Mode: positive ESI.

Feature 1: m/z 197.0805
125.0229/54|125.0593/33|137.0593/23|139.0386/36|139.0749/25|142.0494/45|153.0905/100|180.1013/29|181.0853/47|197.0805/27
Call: Ion formula C10H13O4+; adduct and structure open. (p = 0.99). Observed at 1.9 min.

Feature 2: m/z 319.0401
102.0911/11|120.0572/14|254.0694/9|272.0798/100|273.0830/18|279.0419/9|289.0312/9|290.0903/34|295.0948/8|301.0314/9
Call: Not annotated. Observed at 2.0 min.

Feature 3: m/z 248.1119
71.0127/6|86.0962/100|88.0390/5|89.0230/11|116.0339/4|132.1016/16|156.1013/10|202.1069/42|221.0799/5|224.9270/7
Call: Ion C10H18NO6+, likely [M+H]+ of C10H17NO6; structure open. Likely class: Carboxylic acids and derivatives. (p = 1.00). Observed at 2.0 min.

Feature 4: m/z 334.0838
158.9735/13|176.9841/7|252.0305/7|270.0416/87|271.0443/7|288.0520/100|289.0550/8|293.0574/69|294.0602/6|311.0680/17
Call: No confident match or formula. Observed at 2.0 min.

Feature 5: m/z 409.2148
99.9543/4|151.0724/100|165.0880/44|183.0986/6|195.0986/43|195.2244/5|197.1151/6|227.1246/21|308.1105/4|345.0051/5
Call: No confident match or formula. Observed at 2.1 min.

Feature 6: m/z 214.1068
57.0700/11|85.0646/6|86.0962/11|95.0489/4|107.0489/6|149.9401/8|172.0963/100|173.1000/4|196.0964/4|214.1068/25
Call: Ion C10H16NO4+, likely [M+H]+ of C10H15NO4; structure open. (p = 0.78). Observed at 2.1 min.

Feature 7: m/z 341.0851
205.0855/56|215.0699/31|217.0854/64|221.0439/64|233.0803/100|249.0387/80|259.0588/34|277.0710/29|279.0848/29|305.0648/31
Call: Ion C15H17O9+, likely [M+H]+ of C15H16O9; structure open. (p = 0.98). Observed at 2.1 min.

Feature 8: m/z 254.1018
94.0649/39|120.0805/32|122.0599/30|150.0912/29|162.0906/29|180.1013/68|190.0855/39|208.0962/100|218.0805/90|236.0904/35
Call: Ion formula C12H16NO5+; adduct and structure open. (p = 1.00). Observed at 2.1 min.

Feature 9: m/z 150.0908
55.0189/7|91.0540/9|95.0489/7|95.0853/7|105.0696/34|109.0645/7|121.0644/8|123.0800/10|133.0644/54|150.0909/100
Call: Ion formula C9H12NO+; adduct and structure open. (p = 1.00) Co-elutes with scan 8, which gives this ion as a fragment: possibly formed in the source. Observed at 2.1 min.

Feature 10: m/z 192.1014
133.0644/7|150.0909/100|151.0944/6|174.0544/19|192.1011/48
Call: Ion formula C11H14NO2+; adduct and structure open. (p = 0.98). Observed at 2.2 min.

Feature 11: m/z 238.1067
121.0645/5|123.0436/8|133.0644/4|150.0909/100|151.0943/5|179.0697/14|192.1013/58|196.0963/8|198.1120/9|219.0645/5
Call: Ion C12H16NO4+, likely [M+H]+ of C12H15NO4; structure open. Likely class: Carboxylic acids and derivatives. (p = 0.97). Observed at 2.2 min.

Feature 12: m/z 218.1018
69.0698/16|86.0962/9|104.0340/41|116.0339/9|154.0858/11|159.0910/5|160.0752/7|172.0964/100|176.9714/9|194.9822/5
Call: Ion C9H16NO5+, likely [M+H]+ of C9H15NO5; structure open. Likely class: Carboxylic acids and derivatives. (p = 0.99). Observed at 2.2 min.

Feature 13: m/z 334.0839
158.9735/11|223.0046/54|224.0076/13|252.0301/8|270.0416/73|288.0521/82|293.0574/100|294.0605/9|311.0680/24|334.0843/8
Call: No confident match or formula. Observed at 2.2 min.

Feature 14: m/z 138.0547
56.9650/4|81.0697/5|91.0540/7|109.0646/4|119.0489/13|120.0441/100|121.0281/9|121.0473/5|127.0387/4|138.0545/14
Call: Ion formula C7H8NO2+; adduct and structure open. (p = 1.00). Observed at 2.2 min.

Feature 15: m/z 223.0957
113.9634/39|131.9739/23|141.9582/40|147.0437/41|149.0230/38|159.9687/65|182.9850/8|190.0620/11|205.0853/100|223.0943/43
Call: Ion C12H15O4+, likely [M+H]+ of C12H14O4; structure open. (p = 0.95). Observed at 2.2 min.

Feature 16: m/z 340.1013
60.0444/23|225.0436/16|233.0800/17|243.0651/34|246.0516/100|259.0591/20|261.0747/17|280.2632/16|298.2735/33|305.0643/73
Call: Ion formula C15H18NO8+; adduct and structure open. (p = 0.99). Observed at 2.2 min.

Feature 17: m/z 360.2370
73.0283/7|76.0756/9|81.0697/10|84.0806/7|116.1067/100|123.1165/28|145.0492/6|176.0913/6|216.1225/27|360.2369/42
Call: Ion C18H34NO6+, likely [M+H]+ of C18H33NO6; structure open. (p = 0.95). Observed at 2.3 min.

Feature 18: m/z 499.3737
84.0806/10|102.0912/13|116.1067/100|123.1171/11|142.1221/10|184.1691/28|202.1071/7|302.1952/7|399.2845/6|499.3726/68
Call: Ion C27H51N2O6+, likely [M+H]+ of C27H50N2O6; structure open. (p = 0.94). Observed at 2.3 min.

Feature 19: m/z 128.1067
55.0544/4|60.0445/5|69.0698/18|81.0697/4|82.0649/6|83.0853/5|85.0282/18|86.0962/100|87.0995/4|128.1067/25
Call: Ion formula C7H14NO+; adduct and structure open. (p = 1.00). Observed at 2.3 min.
Possible structures (probability): 3-Amino-5-methylhexanoic acid, CC(C)CC(N)CC(=O)O as [M+H-H2O]+, p=0.24; 4-butylazetidin-2-one, CCCCC1CC(=O)N1 as [M+H]+, p=0.05; 3-Amino-4-methylhexanoic acid, CCC(C)C(N)CC(=O)O as [M+H-H2O]+, p=0.04; 4-(2-methylpropyl)azetidin-2-one, CC(C)CC1CC(=O)N1 as [M+H]+, p=0.03; something else, p=0.64

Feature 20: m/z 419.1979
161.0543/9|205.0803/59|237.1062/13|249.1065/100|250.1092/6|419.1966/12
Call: No annotation. Observed at 2.3 min.

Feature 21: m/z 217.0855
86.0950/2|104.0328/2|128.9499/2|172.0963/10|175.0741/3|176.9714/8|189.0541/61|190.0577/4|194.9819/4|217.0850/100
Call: Ion formula C13H13O3+; adduct and structure open. Another ion of the same compound would help confirm this. (p = 0.96). Observed at 2.4 min.

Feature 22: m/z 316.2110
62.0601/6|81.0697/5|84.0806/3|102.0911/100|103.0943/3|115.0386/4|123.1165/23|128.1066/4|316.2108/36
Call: Ion C16H30NO5+, likely [M+H]+ of C16H29NO5; structure open. Likely class: Fatty Acyls. (p = 0.91). Observed at 2.4 min.
Possible structures for C16H29NO5 [M+H]+ (probability): COC(=O)CCC(=O)OCCN1C(C)(C)CC(O)CC1(C)C, p=0.11; CC1(C)CC(OC(=O)CCCC(=O)O)CC(C)(C)N1CCO (in silico), p=0.03; COC(=O)CCC(=O)OC1CC(C)(C)N(CCO)C(C)(C)C1 (in silico), p=0.03; something else, p=0.83

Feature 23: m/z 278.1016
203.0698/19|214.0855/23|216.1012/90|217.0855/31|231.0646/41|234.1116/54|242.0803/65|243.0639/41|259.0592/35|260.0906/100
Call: Ion formula C14H16NO5+; adduct and structure open. (p = 0.99). Observed at 2.4 min.

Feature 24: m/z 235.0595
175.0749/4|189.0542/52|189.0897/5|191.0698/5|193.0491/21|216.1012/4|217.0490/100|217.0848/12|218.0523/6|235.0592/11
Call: Ion C12H11O5+, likely [M+H]+ of C12H10O5; structure open. (p = 0.94). Observed at 2.4 min.
Possible structures for C12H10O5 [M+H]+ (probability): Cc1cc(=O)c2c(CC(=O)O)cc(O)cc2o1, p=0.12; Anhydrobrazilic Acid, COc1ccc2c(=O)c(CC(=O)O)coc2c1, p=0.08; 6-acetyl-5,7-dihydroxy-2-methylchromen-4-one, CC(=O)c1c(O)cc2oc(C)cc(=O)c2c1O, p=0.04; something else, p=0.76

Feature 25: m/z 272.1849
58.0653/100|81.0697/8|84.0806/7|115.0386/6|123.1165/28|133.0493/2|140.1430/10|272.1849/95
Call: Ion formula C14H26NO4+; adduct and structure open. Likely class: Fatty Acyls. (p = 1.00). Observed at 2.4 min.

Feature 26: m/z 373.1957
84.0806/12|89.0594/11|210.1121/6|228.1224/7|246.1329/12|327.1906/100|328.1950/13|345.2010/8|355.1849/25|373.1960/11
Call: Ion C17H29N2O7+, likely [M+H]+ of C17H28N2O7; structure open. (p = 0.94). Observed at 2.5 min.

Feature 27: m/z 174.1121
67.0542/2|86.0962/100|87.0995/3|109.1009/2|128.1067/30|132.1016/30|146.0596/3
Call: Putatively N-acetyl-l-leucine (C8H15NO3, [M+H]+): CC(=O)NC(CC(C)C)C(=O)O Could also be N-Acetyl-D-allo-isoleucine (CCC(C)C(NC(C)=O)C(=O)O). Belongs to Carboxylic acids and derivatives. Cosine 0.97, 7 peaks. Observed at 2.5 min.

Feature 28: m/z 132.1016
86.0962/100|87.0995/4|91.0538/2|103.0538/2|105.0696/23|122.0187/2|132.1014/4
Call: Ion C6H14NO2+, likely [M+H]+ of C6H13NO2; structure open. Likely class: Carboxylic acids and derivatives. (p = 1.00). Observed at 2.5 min.
Possible structures for C6H13NO2 [M+H]+ (probability): Leucine, CC(C)CC(N)C(=O)O, p=0.15; Isoleucine, CCC(C)C(N)C(=O)O, p=0.04; Norleucine, CCCCC(N)C(=O)O, p=0.04; something else, p=0.77

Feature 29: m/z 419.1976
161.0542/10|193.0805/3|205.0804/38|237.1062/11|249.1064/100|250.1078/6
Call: No annotation. Observed at 2.5 min.

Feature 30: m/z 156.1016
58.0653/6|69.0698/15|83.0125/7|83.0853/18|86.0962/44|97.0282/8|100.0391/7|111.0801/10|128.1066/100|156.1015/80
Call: Ion formula C8H14NO2+; adduct and structure open. (p = 1.00). Observed at 2.5 min.

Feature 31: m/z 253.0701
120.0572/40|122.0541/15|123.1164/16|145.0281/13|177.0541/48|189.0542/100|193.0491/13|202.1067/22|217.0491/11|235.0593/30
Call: Ion C12H13O6+, likely [M+H]+ of C12H12O6; structure open. (p = 0.96). Observed at 2.5 min.

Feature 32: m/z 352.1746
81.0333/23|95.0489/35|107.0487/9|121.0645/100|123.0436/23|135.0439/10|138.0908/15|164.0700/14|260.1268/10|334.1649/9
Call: Ion C18H26NO6+, likely [M+H]+ of C18H25NO6; structure open. Likely class: Phenols. (p = 0.92). Observed at 2.5 min.
Possible structures for C18H25NO6 [M+H]+ (probability): CC(O)C(O)C(O)C(O)C=CC=CC(=O)NCCc1ccc(O)cc1 (in silico), p=0.21; something else, p=0.79

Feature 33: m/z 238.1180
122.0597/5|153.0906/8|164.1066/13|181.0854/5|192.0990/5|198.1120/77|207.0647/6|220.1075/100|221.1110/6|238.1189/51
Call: Best ion formula, uncertain: C11H16N3O3+. (p = 0.51). Observed at 2.6 min.

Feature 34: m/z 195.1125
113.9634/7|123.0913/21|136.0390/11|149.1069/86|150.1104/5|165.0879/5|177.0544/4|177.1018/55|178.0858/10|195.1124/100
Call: Ion formula C10H15N2O2+; adduct and structure open. (p = 0.99). Observed at 2.6 min.
Possible structures for C10H14N2O2 [M+H]+ (probability): 3-ethyl-4-(1H-imidazol-5-ylmethyl)oxolan-2-one, CCC1C(=O)OCC1Cc1cnc[nH]1, p=0.11; Laccarin, CC(O)=C1C(O)=NC2C1=NCCC2C, p=0.07; 3-(4,5,6,7-tetrahydro-1H-benzimidazol-2-yl)propanoic acid, O=C(O)CCc1nc2c([nH]1)CCCC2, p=0.04; something else, p=0.78

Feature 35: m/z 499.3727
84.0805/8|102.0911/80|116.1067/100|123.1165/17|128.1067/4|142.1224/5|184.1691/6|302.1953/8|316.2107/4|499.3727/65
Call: Ion C27H51N2O6+, likely [M+H]+ of C27H50N2O6; structure open. (p = 0.97). Observed at 2.6 min.

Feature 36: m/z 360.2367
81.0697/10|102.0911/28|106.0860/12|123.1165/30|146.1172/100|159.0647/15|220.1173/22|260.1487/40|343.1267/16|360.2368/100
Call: Ion C18H34NO6+, likely [M+H]+ of C18H33NO6; structure open. (p = 0.95). Observed at 2.6 min.
Possible structures for C18H33NO6 [M+H]+ (probability): COC(=O)CCC(=O)OC1CC(C)(C)N(OCC(C)(C)O)C(C)(C)C1, p=0.04; CC(C)(O)CON1C(C)(C)CC(OC(=O)CCCC(=O)O)CC1(C)C, p=0.03; CC1(C)CC(O)CC(C)(C)N1CCOCCOC(=O)CCCC(=O)O (in silico), p=0.03; something else, p=0.90

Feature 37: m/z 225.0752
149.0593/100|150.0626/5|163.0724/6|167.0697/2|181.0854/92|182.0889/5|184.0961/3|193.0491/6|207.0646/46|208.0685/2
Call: Ion C11H13O5+, likely [M+H]+ of C11H12O5; structure open. (p = 0.99). Observed at 2.6 min.

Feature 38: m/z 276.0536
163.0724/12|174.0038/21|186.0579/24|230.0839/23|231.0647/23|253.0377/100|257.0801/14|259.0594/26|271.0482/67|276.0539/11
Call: No annotation. Observed at 2.7 min.

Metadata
Species: Alternaria
Mass spectrometer: Q Exactive
Run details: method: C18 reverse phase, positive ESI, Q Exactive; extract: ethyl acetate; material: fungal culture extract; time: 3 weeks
Dataset: Chemical and Genetic Fungal Diversity
Accession: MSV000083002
